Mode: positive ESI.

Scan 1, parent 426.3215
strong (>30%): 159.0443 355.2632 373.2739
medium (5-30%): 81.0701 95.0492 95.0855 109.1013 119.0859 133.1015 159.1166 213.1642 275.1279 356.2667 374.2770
[M+NH4]+ of C24H40O5: cholic acid, CC(CCC(=O)O)C1CCC2C3C(O)CC4CC(O)CCC4(C)C3CC(O)C12C, or an isomer much like it. Likely class: Steroids and steroid derivatives. Elutes at 257 s.
Candidates for C24H40O5 [M+NH4]+, with the chance of each: cholic acid, CC(CCC(=O)O)C1CCC2C3C(O)CC4CC(O)CCC4(C)C3CC(O)C12C (0.16); CC(CCC(=O)O)C1CCC2C3C(O)CC4CC(O)CCC4(C)C3C(O)CC12C (0.11); CC(CCC(=O)O)C1C(O)CC2C3C(O)CC4CCCCC4(C)C3CC(O)C21C (0.08); avicholic acid, CC(CCC(=O)O)C1C(O)CC2C3C(O)CC4CC(O)CCC4(C)C3CCC21C (0.08); Muricholic acid, CC(CCC(=O)O)C1CCC2C3C(O)C(O)C4CC(O)CCC4(C)C3CCC12C (0.07); not listed (0.50)
Fragment ions: 81.0701 C6H9+; 95.0492 C6H7O+; 95.0855 C7H11+; 109.1013 C8H13+; 119.0859 C9H11+; 133.1015 C10H13+; 159.0443 C10H7O2+; 159.1166 C12H15+; 213.1642 C16H21+; 355.2632 C24H35O2+ (loss of H9NO3); 373.2739 C24H37O3+ (loss of 2 H2O + NH3)

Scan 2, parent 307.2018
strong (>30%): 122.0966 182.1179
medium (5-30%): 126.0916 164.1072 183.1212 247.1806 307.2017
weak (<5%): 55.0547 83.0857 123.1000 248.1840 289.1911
Tentative composition C17H27N2O3+. Elutes at 220 s.
Fragment ions: 122.0966 C8H12N+; 126.0916 C7H12NO+; 164.1072 C10H14NO+; 182.1179 C10H16NO2+; 247.1806 C15H23N2O+ (loss of C2H4O2); 307.2017 precursor

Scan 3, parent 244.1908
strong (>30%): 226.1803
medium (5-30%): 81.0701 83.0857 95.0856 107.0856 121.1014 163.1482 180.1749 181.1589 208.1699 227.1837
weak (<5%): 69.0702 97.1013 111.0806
C13H26NO3+; most likely C13H25NO3 as [M+H]+. No structure assigned. Likely class: Fatty Acyls. Elutes at 230 s.
Candidates for C13H25NO3 [M+H]+, with the chance of each: 13-amino-13-oxotridecanoic acid, NC(=O)CCCCCCCCCCCC(=O)O (in silico) (0.21); not listed (0.79)
Fragment ions: 69.0702 C5H9+; 81.0701 C6H9+; 83.0857 C6H11+; 95.0856 C7H11+; 97.1013 C7H13+; 107.0856 C8H11+; 111.0806 C7H11O+; 121.1014 C9H13+; 163.1482 C12H19+ (loss of CH7NO3); 180.1749 C12H22N+ (loss of CH2O2 + H2O); 181.1589 C12H21O+ (loss of CH5NO2); 208.1699 C13H22NO+ (loss of 2 H2O); 226.1803 C13H24NO2+ (loss of H2O)

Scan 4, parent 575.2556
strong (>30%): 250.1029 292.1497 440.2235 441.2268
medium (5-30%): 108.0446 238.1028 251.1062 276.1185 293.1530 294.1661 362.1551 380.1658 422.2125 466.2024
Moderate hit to para-Hydroxyatorvastatin, CC(C)c1c(C(=O)Nc2ccc(O)cc2)c(-c2ccccc2)c(-c2ccc(F)cc2)n1CCC(O)CC(O)CC(=O)O; C33H35FN2O6 as [M+H]+. The formula is firmer than the structure. The isomer ortho-Hydroxyatorvastatin (CC(C)c1c(C(=O)Nc2ccccc2O)c(-c2ccccc2)c(-c2ccc(F)cc2)n1CCC(O)CC(O)CC(=O)O) fits about as well. Elutes at 250 s.
Fragment ions: 108.0446 C6H6NO+; 238.1028 C16H13FN+; 250.1029 C17H13FN+; 276.1185 C19H15FN+; 292.1497 C20H19FN+; 294.1661 C20H21FN+

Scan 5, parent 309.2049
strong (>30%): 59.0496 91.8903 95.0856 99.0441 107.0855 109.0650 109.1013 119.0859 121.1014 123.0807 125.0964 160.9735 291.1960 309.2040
Ion formula C18H29O4+; adduct and structure open. Elutes at 232 s.
Fragment ions: 59.0496 C3H7O+; 95.0856 C7H11+; 99.0441 C5H7O2+; 107.0855 C8H11+; 109.0650 C7H9O+; 109.1013 C8H13+; 119.0859 C9H11+; 121.1014 C9H13+; 123.0807 C8H11O+; 125.0964 C8H13O+; 291.1960 C18H27O3+ (loss of H2O); 309.2040 precursor

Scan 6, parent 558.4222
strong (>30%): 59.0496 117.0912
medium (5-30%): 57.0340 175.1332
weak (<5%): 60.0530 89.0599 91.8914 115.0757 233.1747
PPG (9), CC(O)COC(C)COC(C)COC(C)COC(C)COC(C)COC(C)COC(C)COC(C)CO; C27H56O10, [M+NH4]+. No standard was run. Likely class: Organooxygen compounds. Elutes at 254 s.
Candidates for C27H56O10 [M+NH4]+, with the chance of each: PPG (9), CC(O)COC(C)COC(C)COC(C)COC(C)COC(C)COC(C)COC(C)COC(C)CO (0.96); not listed (0.04)
Fragment ions: 57.0340 C3H5O+; 59.0496 C3H7O+; 115.0757 C6H11O2+; 117.0912 C6H13O2+; 175.1332 C9H19O3+; 233.1747 C12H25O4+

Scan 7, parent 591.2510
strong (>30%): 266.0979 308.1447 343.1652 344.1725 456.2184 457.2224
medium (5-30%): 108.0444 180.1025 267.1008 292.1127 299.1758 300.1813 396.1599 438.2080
C33H36FN2O7+; most likely C33H35FN2O7 as [M+H]+. No structure assigned. Likely class: Pyrroles. Elutes at 223 s.
Fragment ions: 108.0444 C6H6NO+; 266.0979 C17H13FNO+; 299.1758 C18H23N2O2+; 343.1652 C19H23N2O4+; 344.1725 C19H24N2O4+•

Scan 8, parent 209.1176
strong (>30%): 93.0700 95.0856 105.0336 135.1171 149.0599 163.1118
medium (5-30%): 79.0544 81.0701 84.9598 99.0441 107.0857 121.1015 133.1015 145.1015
Ion formula C12H17O3+; adduct and structure open. Elutes at 214 s.
Fragment ions: 79.0544 C6H7+; 81.0701 C6H9+; 93.0700 C7H9+; 95.0856 C7H11+; 99.0441 C5H7O2+; 105.0336 C7H5O+; 107.0857 C8H11+; 121.1015 C9H13+ (loss of C3H4O3); 133.1015 C10H13+ (loss of C2H4O3); 135.1171 C10H15+ (loss of C2H2O3); 145.1015 C11H13+ (loss of CH2O2 + H2O); 149.0599 C9H9O2+ (loss of C3H8O); 163.1118 C11H15O+ (loss of CH2O2)

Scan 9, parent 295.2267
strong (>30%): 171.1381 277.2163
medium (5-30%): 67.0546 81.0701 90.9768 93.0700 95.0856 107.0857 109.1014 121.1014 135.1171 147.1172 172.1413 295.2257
Ion formula C18H31O3+; adduct and structure open. Elutes at 262 s.
Fragment ions: 67.0546 C5H7+; 81.0701 C6H9+; 93.0700 C7H9+; 95.0856 C7H11+; 107.0857 C8H11+; 109.1014 C8H13+; 121.1014 C9H13+; 135.1171 C10H15+; 147.1172 C11H15+; 171.1381 C10H19O2+; 277.2163 C18H29O2+ (loss of H2O); 295.2257 precursor

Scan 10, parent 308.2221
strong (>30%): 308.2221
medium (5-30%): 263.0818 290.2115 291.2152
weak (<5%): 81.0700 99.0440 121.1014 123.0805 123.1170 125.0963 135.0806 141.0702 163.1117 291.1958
Ion formula C18H30NO3+; adduct and structure open. Elutes at 213 s.
Fragment ions: 81.0700 C6H9+; 99.0440 C5H7O2+; 121.1014 C9H13+; 123.0805 C8H11O+; 123.1170 C9H15+; 125.0963 C8H13O+; 135.0806 C9H11O+; 141.0702 C11H9+; 163.1117 C11H15O+; 290.2115 C18H28NO2+ (loss of H2O); 291.1958 C18H27O3+ (loss of NH3); 308.2221 precursor

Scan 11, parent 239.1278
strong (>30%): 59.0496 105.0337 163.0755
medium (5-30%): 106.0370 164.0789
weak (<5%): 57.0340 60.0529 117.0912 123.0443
C13H19O4+; most likely C13H18O4 as [M+H]+. No structure assigned. Elutes at 237 s.
Candidates for C13H18O4 [M+H]+, with the chance of each: 1-(1-hydroxypropan-2-yloxy)propan-2-yl benzoate, CC(CO)OCC(C)OC(=O)c1ccccc1 (0.05); 3-(3-hydroxypropoxy)propyl benzoate, O=C(OCCCOCCCO)c1ccccc1 (0.04); 1-(2-hydroxypropoxy)propan-2-yl benzoate, CC(O)COCC(C)OC(=O)c1ccccc1 (0.03); not listed (0.88)
Fragment ions: 57.0340 C3H5O+; 59.0496 C3H7O+; 105.0337 C7H5O+; 163.0755 C10H11O2+ (loss of C3H8O2)

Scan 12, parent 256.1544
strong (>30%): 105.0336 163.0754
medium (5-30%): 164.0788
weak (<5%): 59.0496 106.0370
C13H22NO4+; most likely C13H18O4 as [M+NH4]+. No structure assigned. Likely class: Benzene and substituted derivatives. Elutes at 230 s.
Candidates for C13H18O4 [M+NH4]+, with the chance of each: 1-(1-hydroxypropan-2-yloxy)propan-2-yl benzoate, CC(CO)OCC(C)OC(=O)c1ccccc1 (0.13); 1-(2-hydroxypropoxy)propan-2-yl benzoate, CC(O)COCC(C)OC(=O)c1ccccc1 (0.10); 2-(2-hydroxypropoxy)propyl benzoate, CC(O)COC(C)COC(=O)c1ccccc1 (0.08); 2-(1-hydroxypropan-2-yloxy)propyl benzoate, CC(CO)OC(C)COC(=O)c1ccccc1 (0.05); not listed (0.64)
Fragment ions: 105.0336 C7H5O+; 163.0754 C10H11O2+ (loss of C3H11NO2)

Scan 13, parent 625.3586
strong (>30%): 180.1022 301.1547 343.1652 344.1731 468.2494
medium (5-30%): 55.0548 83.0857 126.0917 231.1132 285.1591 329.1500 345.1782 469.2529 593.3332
C34H49N4O7+; most likely C34H48N4O7 as [M+H]+. No structure assigned. Likely class: Tetrapyrroles and derivatives. Elutes at 205 s.
Fragment ions: 55.0548 C4H7+; 83.0857 C6H11+; 126.0917 C7H12NO+; 180.1022 C10H14NO2+; 231.1132 C13H15N2O2+; 285.1591 C17H21N2O2+; 301.1547 C17H21N2O3+; 329.1500 C18H21N2O4+; 343.1652 C19H23N2O4+; 344.1731 C19H24N2O4+•; 468.2494 C26H34N3O5+; 593.3332 C33H45N4O6+ (loss of CH4O)

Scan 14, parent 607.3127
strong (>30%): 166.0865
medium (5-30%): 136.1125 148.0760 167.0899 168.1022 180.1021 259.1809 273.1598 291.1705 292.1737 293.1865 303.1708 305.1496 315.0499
C33H43N4O7+; most likely C33H42N4O7 as [M+H]+. No structure assigned. Likely class: Tetrapyrroles and derivatives. Elutes at 234 s.
Fragment ions: 136.1125 C9H14N+; 148.0760 C9H10NO+; 166.0865 C9H12NO2+; 168.1022 C9H14NO2+; 180.1021 C10H14NO2+; 259.1809 C16H23N2O+; 273.1598 C16H21N2O2+; 291.1705 C16H23N2O3+; 293.1865 C16H25N2O3+; 303.1708 C17H23N2O3+; 305.1496 C16H21N2O4+; 315.0499 C16H11O7+

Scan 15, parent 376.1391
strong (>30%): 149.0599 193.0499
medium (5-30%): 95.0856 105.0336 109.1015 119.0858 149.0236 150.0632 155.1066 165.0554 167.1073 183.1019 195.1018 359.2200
C19H22NO7+; most likely C19H18O7 as [M+NH4]+. No structure assigned. Likely class: Benzene and substituted derivatives. Elutes at 261 s.
Fragment ions: 95.0856 C7H11+; 105.0336 C7H5O+; 109.1015 C8H13+; 119.0858 C9H11+; 149.0236 C8H5O3+; 149.0599 C9H9O2+; 155.1066 C9H15O2+; 165.0554 C9H9O3+; 167.1073 C10H15O2+; 183.1019 C10H15O3+; 193.0499 C10H9O4+; 195.1018 C11H15O3+

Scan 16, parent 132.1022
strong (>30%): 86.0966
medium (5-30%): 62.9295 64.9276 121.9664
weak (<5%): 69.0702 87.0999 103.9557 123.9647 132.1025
C6H14NO2+; most likely C6H13NO2 as [M+H]+. No structure assigned. Likely class: Carboxylic acids and derivatives. Elutes at 225 s.
Candidates for C6H13NO2 [M+H]+, with the chance of each: Leucine, CC(C)CC(N)C(=O)O (0.34); Isoleucine, CCC(C)C(N)C(=O)O (0.13); not listed (0.53)
Fragment ions: 69.0702 C5H9+ (loss of CH5NO2); 86.0966 C5H12N+ (loss of CH2O2); 132.1025 precursor

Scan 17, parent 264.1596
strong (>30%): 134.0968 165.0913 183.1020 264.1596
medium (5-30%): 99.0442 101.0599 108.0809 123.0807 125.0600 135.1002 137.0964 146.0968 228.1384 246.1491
Ion formula C15H22NO3+; adduct and structure open. Elutes at 252 s.
Fragment ions: 99.0442 C5H7O2+; 101.0599 C5H9O2+; 108.0809 C7H10N+; 123.0807 C8H11O+; 125.0600 C7H9O2+; 134.0968 C9H12N+; 137.0964 C9H13O+; 146.0968 C10H12N+; 165.0913 C10H13O2+ (loss of C5H9NO); 183.1020 C10H15O3+ (loss of C5H7N); 228.1384 C15H18NO+ (loss of 2 H2O); 246.1491 C15H20NO2+ (loss of H2O); 264.1596 precursor

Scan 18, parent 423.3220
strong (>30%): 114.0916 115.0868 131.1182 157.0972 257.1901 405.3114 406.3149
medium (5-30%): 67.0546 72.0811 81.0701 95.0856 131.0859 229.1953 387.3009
C24H43N2O4+; most likely C24H42N2O4 as [M+H]+. No structure assigned. Elutes at 253 s.
Fragment ions: 67.0546 C5H7+; 72.0811 C4H10N+; 81.0701 C6H9+; 95.0856 C7H11+; 114.0916 C6H12NO+; 115.0868 C5H11N2O+; 131.0859 C10H11+; 131.1182 C6H15N2O+; 157.0972 C7H13N2O2+; 229.1953 C17H25+; 387.3009 C24H39N2O2+ (loss of 2 H2O); 405.3114 C24H41N2O3+ (loss of H2O)

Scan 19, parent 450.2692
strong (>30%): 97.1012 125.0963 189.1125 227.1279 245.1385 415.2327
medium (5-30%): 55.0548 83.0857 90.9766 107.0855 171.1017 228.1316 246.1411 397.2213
Tentative composition C21H40NO9+. Elutes at 241 s.
Fragment ions: 55.0548 C4H7+; 83.0857 C6H11+; 97.1012 C7H13+; 107.0855 C8H11+; 125.0963 C8H13O+; 171.1017 C9H15O3+; 189.1125 C9H17O4+; 227.1279 C12H19O4+; 245.1385 C12H21O5+; 397.2213 C21H33O7+ (loss of 2 H2O + NH3); 415.2327 C21H35O8+ (loss of H2O + NH3)

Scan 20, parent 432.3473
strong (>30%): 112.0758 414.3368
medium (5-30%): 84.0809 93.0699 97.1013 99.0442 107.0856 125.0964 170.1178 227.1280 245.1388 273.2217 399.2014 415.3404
C27H46NO3+; most likely C27H45NO3 as [M+H]+. No structure assigned. Likely class: Steroids and steroid derivatives. Elutes at 222 s.
Fragment ions: 84.0809 C5H10N+; 93.0699 C7H9+; 97.1013 C7H13+; 99.0442 C5H7O2+; 107.0856 C8H11+; 112.0758 C6H10NO+; 125.0964 C8H13O+; 170.1178 C9H16NO2+; 273.2217 C19H29O+; 414.3368 C27H44NO2+ (loss of H2O)

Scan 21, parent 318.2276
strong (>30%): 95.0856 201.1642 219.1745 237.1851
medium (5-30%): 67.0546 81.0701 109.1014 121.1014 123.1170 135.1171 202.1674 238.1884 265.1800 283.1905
C16H32NO5+; most likely C16H28O5 as [M+NH4]+. No structure assigned. Elutes at 244 s.
Fragment ions: 67.0546 C5H7+; 81.0701 C6H9+; 95.0856 C7H11+; 109.1014 C8H13+; 121.1014 C9H13+; 123.1170 C9H15+; 135.1171 C10H15+; 201.1642 C15H21+; 219.1745 C15H23O+ (loss of CH9NO4); 237.1851 C15H25O2+ (loss of CH7NO3); 265.1800 C16H25O3+ (loss of 2 H2O + NH3); 283.1905 C16H27O4+ (loss of H2O + NH3)

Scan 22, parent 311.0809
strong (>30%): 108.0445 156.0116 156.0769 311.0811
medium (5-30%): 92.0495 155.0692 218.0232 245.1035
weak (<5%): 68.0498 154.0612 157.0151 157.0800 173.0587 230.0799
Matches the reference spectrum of Sulfadimethoxine. Formula C12H14N4O4S, ion [M+H]+, structure COc1cc(NS(=O)(=O)c2ccc(N)cc2)nc(OC)n1. Could also be Sulfadoxine (COc1ncnc(NS(=O)(=O)c2ccc(N)cc2)c1OC). Elutes at 206 s.
Fragment ions: 92.0495 C6H6N+; 108.0445 C6H6NO+; 154.0612 C6H8N3O2+; 156.0116 C6H6NO2S+; 156.0769 C6H10N3O2+; 218.0232 C6H8N3O4S+ (loss of C6H7N); 245.1035 C12H13N4O2+ (loss of H2O2S); 311.0811 precursor

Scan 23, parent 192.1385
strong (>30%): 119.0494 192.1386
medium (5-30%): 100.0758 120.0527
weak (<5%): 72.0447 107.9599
Ion formula C12H18NO+; adduct and structure open. Likely class: Benzene and substituted derivatives. Elutes at 239 s.
Fragment ions: 100.0758 C5H10NO+ (loss of C7H8); 119.0494 C8H7O+ (loss of C4H11N); 192.1386 precursor

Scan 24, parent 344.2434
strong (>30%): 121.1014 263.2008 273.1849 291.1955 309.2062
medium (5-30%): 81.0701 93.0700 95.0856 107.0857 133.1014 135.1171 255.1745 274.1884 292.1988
C18H34NO5+; most likely C18H30O5 as [M+NH4]+. No structure assigned. Elutes at 266 s.
Fragment ions: 81.0701 C6H9+; 93.0700 C7H9+; 95.0856 C7H11+; 107.0857 C8H11+; 121.1014 C9H13+; 133.1014 C10H13+; 135.1171 C10H15+; 255.1745 C18H23O+ (loss of H11NO4); 263.2008 C17H27O2+ (loss of CH7NO3); 273.1849 C18H25O2+ (loss of H9NO3); 291.1955 C18H27O3+ (loss of 2 H2O + NH3); 309.2062 C18H29O4+ (loss of H2O + NH3)

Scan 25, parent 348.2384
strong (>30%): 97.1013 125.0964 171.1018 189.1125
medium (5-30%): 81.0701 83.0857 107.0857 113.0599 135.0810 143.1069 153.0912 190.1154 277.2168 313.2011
C17H34NO6+; most likely C17H30O6 as [M+NH4]+. No structure assigned. Likely class: Fatty Acyls. Elutes at 264 s.
Fragment ions: 81.0701 C6H9+; 83.0857 C6H11+; 97.1013 C7H13+; 107.0857 C8H11+; 113.0599 C6H9O2+; 125.0964 C8H13O+; 135.0810 C9H11O+; 143.1069 C8H15O2+; 153.0912 C9H13O2+; 171.1018 C9H15O3+; 189.1125 C9H17O4+; 313.2011 C17H29O5+ (loss of H2O + NH3)

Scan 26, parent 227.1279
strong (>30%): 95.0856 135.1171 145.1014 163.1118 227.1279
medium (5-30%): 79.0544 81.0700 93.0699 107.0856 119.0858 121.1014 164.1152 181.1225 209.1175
C12H19O4+; most likely C12H18O4 as [M+H]+. No structure assigned. Elutes at 213 s.
Fragment ions: 79.0544 C6H7+; 81.0700 C6H9+; 93.0699 C7H9+; 95.0856 C7H11+; 107.0856 C8H11+; 119.0858 C9H11+; 121.1014 C9H13+; 135.1171 C10H15+ (loss of C2H4O4); 145.1014 C11H13+ (loss of CH6O4); 163.1118 C11H15O+ (loss of CH2O2 + H2O); 181.1225 C11H17O2+ (loss of CH2O2); 209.1175 C12H17O3+ (loss of H2O); 227.1279 precursor

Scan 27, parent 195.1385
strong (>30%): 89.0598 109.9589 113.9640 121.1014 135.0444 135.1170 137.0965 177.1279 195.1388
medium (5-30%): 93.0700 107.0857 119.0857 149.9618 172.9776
Ion formula C12H19O2+; adduct and structure open. Elutes at 218 s.
Fragment ions: 93.0700 C7H9+; 107.0857 C8H11+ (loss of C4H8O2); 119.0857 C9H11+ (loss of C3H8O2); 121.1014 C9H13+ (loss of C3H6O2); 135.1170 C10H15+ (loss of C2H4O2); 137.0965 C9H13O+ (loss of C3H6O); 177.1279 C12H17O+ (loss of H2O); 195.1388 precursor

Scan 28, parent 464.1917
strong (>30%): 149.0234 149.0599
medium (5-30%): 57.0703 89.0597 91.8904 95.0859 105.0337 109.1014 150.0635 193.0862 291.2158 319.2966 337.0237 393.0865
C23H30NO9+; most likely C23H26O9 as [M+NH4]+. No structure assigned. Likely class: Benzene and substituted derivatives. Elutes at 260 s.
Candidates for C23H26O9 [M+NH4]+, with the chance of each: O=C(OCCOCCOC(=O)c1ccccc1C(=O)OCCOCCO)c1ccccc1 (in silico) (0.23); not listed (0.77)
Fragment ions: 57.0703 C4H9+; 89.0597 C4H9O2+; 95.0859 C7H11+; 105.0337 C7H5O+; 109.1014 C8H13+; 149.0234 C8H5O3+; 149.0599 C9H9O2+; 193.0862 C11H13O3+

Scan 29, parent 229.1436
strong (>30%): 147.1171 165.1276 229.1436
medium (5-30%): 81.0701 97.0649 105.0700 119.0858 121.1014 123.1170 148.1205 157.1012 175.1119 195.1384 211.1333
C12H20O4, [M+H]+: FA 12:2;O2 or an isomer (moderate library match). Compound class: fatty acid. Elutes at 221 s.
Fragment ions: 81.0701 C6H9+; 97.0649 C6H9O+; 105.0700 C8H9+; 119.0858 C9H11+; 121.1014 C9H13+; 123.1170 C9H15+; 147.1171 C11H15+ (loss of CH6O4); 157.1012 C12H13+ (loss of H8O4); 165.1276 C11H17O+ (loss of CH2O2 + H2O); 175.1119 C12H15O+ (loss of 3 H2O); 229.1436 precursor

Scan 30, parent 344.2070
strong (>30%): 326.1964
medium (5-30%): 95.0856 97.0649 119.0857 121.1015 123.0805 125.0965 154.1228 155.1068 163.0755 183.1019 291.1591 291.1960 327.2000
Ion formula C17H30NO6+; adduct and structure open. Elutes at 217 s.
Fragment ions: 95.0856 C7H11+; 97.0649 C6H9O+; 119.0857 C9H11+; 121.1015 C9H13+; 123.0805 C8H11O+; 125.0965 C8H13O+; 154.1228 C9H16NO+; 155.1068 C9H15O2+; 163.0755 C10H11O2+; 183.1019 C10H15O3+; 291.1591 C17H23O4+ (loss of 2 H2O + NH3); 326.1964 C17H28NO5+ (loss of H2O)

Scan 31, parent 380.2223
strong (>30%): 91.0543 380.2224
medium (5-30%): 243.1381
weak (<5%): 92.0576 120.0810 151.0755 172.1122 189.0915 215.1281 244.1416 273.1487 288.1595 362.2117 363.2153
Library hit: donepezil; C24H29NO3; [M+H]+; COc1cc2c(cc1OC)C(=O)C(CC1CCN(Cc3ccccc3)CC1)C2. Elutes at 203 s.
Fragment ions: 91.0543 C7H7+ benzyl/tropylium; 120.0810 C8H10N+; 151.0755 C9H11O2+; 172.1122 C12H14N+; 189.0915 C12H13O2+; 243.1381 C16H19O2+; 273.1487 C17H21O3+; 288.1595 C17H22NO3+ (loss of C7H8); 362.2117 C24H28NO2+ (loss of H2O); 380.2224 precursor

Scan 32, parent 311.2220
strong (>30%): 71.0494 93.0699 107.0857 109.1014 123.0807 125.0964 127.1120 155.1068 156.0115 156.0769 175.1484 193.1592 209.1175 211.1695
Ion formula C18H31O4+; adduct and structure open. Elutes at 213 s.
Fragment ions: 71.0494 C4H7O+; 93.0699 C7H9+; 107.0857 C8H11+; 109.1014 C8H13+; 123.0807 C8H11O+; 125.0964 C8H13O+; 127.1120 C8H15O+; 155.1068 C9H15O2+; 175.1484 C13H19+; 193.1592 C13H21O+; 209.1175 C12H17O3+; 211.1695 C13H23O2+

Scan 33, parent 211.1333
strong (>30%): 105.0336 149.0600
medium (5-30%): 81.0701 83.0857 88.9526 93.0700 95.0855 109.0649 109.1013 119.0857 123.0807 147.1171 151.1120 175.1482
Ion formula C12H19O3+; adduct and structure open. Elutes at 246 s.
Fragment ions: 81.0701 C6H9+; 83.0857 C6H11+; 93.0700 C7H9+; 95.0855 C7H11+; 105.0336 C7H5O+; 109.0649 C7H9O+; 109.1013 C8H13+; 119.0857 C9H11+ (loss of C3H8O3); 123.0807 C8H11O+ (loss of C4H8O2); 147.1171 C11H15+ (loss of CH2O2 + H2O); 149.0600 C9H9O2+ (loss of C3H10O); 151.1120 C10H15O+ (loss of C2H4O2)

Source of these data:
Sample origin: Homo sapiens
Acquired on: Q Exactive
Study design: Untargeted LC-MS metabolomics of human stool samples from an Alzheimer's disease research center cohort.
Sample: material: stool
Data set: U19 Stanford ADRC Samples
Repository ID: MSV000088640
